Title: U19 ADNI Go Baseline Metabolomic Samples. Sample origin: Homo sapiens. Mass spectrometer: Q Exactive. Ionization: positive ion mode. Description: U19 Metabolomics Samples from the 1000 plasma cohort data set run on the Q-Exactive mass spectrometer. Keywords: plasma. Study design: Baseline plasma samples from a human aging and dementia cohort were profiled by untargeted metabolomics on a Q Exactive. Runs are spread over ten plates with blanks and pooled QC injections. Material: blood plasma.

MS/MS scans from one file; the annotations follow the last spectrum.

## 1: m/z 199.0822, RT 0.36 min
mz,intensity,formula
177.956,67,
171.087,999,C6H11N4O2+ (CO lost)
159.969,69,
158.003,67,
156.064,320,C5H8N4O2+•
155.974,70,
149.985,63,
131.974,206,
128.951,144,
113.964,195,
86.097,69,
82.945,76,
80.948,137,
74.097,133,
## 2: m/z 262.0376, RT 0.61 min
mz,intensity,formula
262.037,131,precursor
220.225,31,
183.084,80,
182.081,999,C9H12NO3+ (SO3 lost)
164.920,50,
156.145,26,
149.024,27,
140.070,165,C7H10NO2+
135.869,26,
109.048,74,
108.045,675,C6H6NO+
90.977,26,
82.945,54,
80.948,55,
## 3: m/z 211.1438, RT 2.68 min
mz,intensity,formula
168.138,137,C10H18NO+ (HNCO lost)
151.112,487,C10H15O+ (CH4N2O lost)
147.117,116,
133.101,721,C10H13+ (CH6N2O2 lost)
110.097,118,C7H12N+
109.101,101,C8H13+
109.065,99,C7H9O+
107.086,111,C8H11+
105.070,119,C8H9+
97.065,94,C6H9O+
93.070,999,C7H9+
88.076,184,C4H10NO+
82.945,142,
80.948,284,
## 4: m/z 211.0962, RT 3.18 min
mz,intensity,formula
175.148,50,
167.154,39,
150.063,105,
149.059,999,C9H9O2+ (C2H6O2 lost)
135.117,43,
107.086,117,C8H11+
106.037,42,
105.070,45,C8H9+
105.034,533,C7H5O+
95.049,105,C6H7O+
88.076,40,
83.022,34,
80.948,129,
71.050,46,C4H7O+
## 5: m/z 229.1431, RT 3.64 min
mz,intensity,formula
229.143,999,precursor
211.133,154,
195.137,246,
175.111,132,C12H15O+ (3 H2O lost)
166.130,141,
165.127,415,C11H17O+ (CH2O2 + H2O lost)
157.101,170,C12H13+ (H8O4 lost)
148.120,151,
147.117,882,C11H15+ (CH6O4 lost)
123.117,184,C9H15+
121.101,134,C9H13+
105.070,177,C8H9+
91.055,132,C7H7+
81.070,214,C6H9+
## 6: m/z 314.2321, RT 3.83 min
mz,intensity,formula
314.232,323,precursor
255.158,95,C14H23O4+ (C3H9N lost)
153.127,28,C10H17O+
149.059,24,
135.117,35,C10H15+
97.065,20,
90.977,34,
86.032,38,
85.029,999,C4H5O2+
60.081,118,C3H10N+
## 7: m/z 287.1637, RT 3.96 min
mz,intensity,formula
287.164,343,precursor
271.159,22,
270.156,207,
269.153,999,C18H21O2+ (H2O lost)
251.143,24,
241.158,29,
220.934,35,
209.096,32,
181.101,22,
171.080,102,C12H11O+
143.085,26,
90.977,131,
## 8: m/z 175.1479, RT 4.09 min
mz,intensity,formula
175.148,999,precursor
158.002,92,
148.018,82,
147.117,187,C11H15+ (C2H4 lost)
133.101,206,C10H13+ (C3H6 lost)
125.003,165,
119.086,258,C9H11+ (C4H8 lost)
107.967,80,
107.086,154,C8H11+ (C5H8 lost)
106.992,117,
105.070,118,C8H9+ (C5H10 lost)
101.116,99,
93.070,106,C7H9+ (C6H10 lost)
81.070,99,C6H9+ (C7H10 lost)
## 9: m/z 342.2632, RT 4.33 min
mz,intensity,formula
342.263,350,precursor
328.074,44,
283.190,79,C16H27O4+ (C3H9N lost)
240.232,46,C15H30NO+
173.019,47,
163.147,54,C12H19+
163.075,115,C10H11O2+
144.101,42,C7H14NO2+
140.068,59,
137.096,52,C9H13O+
90.977,219,
85.029,999,C4H5O2+
80.948,322,
60.082,63,C3H10N+
## 10: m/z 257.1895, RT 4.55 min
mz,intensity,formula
257.189,508,precursor
240.183,93,
239.179,446,C18H23+ (H2O lost)
202.130,71,
201.127,425,C14H17O+ (C4H8 lost)
197.132,85,C15H17+ (C3H8O lost)
184.120,180,
183.116,999,C14H15+ (C4H10O lost)
157.101,105,C12H13+
155.085,52,C12H11+
141.070,38,
85.065,35,
80.948,55,
72.081,32,
## 11: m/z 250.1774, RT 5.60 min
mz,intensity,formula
250.177,999,precursor
137.096,87,C9H13O+
123.080,846,C8H11O+
113.096,230,C7H13O+
107.086,83,C8H11+
95.086,223,C7H11+
90.977,247,
85.102,412,C6H13+
81.071,92,C6H9+
80.948,291,
79.055,103,C6H7+
67.055,85,C5H7+
64.016,104,C2H3NNa+
57.071,100,C4H9+
## 12: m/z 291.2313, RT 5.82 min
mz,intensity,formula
291.231,453,precursor
274.223,105,
273.221,795,C19H29O+ (H2O lost)
255.210,232,C19H27+ (2 H2O lost)
167.143,486,C11H19O+
159.117,172,C12H15+
148.120,119,
147.117,999,C11H15+
135.117,103,C10H15+
109.101,171,C8H13+
90.977,170,
85.065,201,C5H9O+
80.948,191,
57.071,102,C4H9+

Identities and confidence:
1 (199.0822): C7H11N4O3+; most likely C7H10N4O3 as [M+H]+. No structure assigned. (p = 0.98).
Structure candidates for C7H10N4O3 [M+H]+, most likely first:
- 6-Amino-5-(N-methylformylamino)-1-methyluracil, CN(C=O)c1c(N)n(C)c(=O)[nH]c1=O (0.11)
- not listed (0.89)
2 (262.0376): C9H12NO6S+; most likely C9H11NO6S as [M+H]+. No structure assigned. Class: Organic sulfuric acids and derivatives.
Structure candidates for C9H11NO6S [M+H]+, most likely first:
- (4-acetamido-2-methoxyphenyl) hydrogen sulfate, COc1cc(NC(C)=O)ccc1OS(=O)(=O)O (0.28)
- COc1ccc(NC(C)=O)cc1OS(=O)(=O)O (in silico) (0.15)
- not listed (0.57)
3 (211.1438): The ion is C11H19N2O2+. (p = 0.99)
4 (211.0962): C11H15O4+; most likely C11H14O4 as [M+H]+. No structure assigned. Class: Benzene and substituted derivatives. (p = 0.95).
Structure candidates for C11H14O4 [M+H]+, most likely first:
- 2-(2-Hydroxyethoxy)ethyl benzoate, O=C(OCCOCCO)c1ccccc1 (0.37)
- not listed (0.63)
5 (229.1431): Tentative: FA 12:2;O2 (C12H20O4, [M+H]+). Belongs to fatty acid.
6 (314.2321): [M]+ of CAR 10:1, C17H32NO4; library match, given at the level the spectrum supports. The chain is known only by its carbons and double bonds. Compound class: acylcarnitine.
7 (287.1637): The ion is C18H23O3+.
8 (175.1479): The ion is C13H19+. (p = 0.99)
9 (342.2632): [M+H]+ of CAR 12:1, C19H35NO4 (rule-based lipid annotation).
10 (257.1895): The ion is C18H25O+. (p = 1.00)
11 (250.1774): The ion is C13H25NNaO2+. This ion alone may not settle the call.
12 (291.2313): C19H31O2+; most likely C19H30O2 as [M+H]+. No structure assigned. (p = 0.84).
Structure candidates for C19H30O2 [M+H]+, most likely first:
- androst-5-en-3beta,17beta-diol, CC12CCC(O)CC1=CCC1C2CCC2(C)C(O)CCC12 (0.44)
- not listed (0.56)
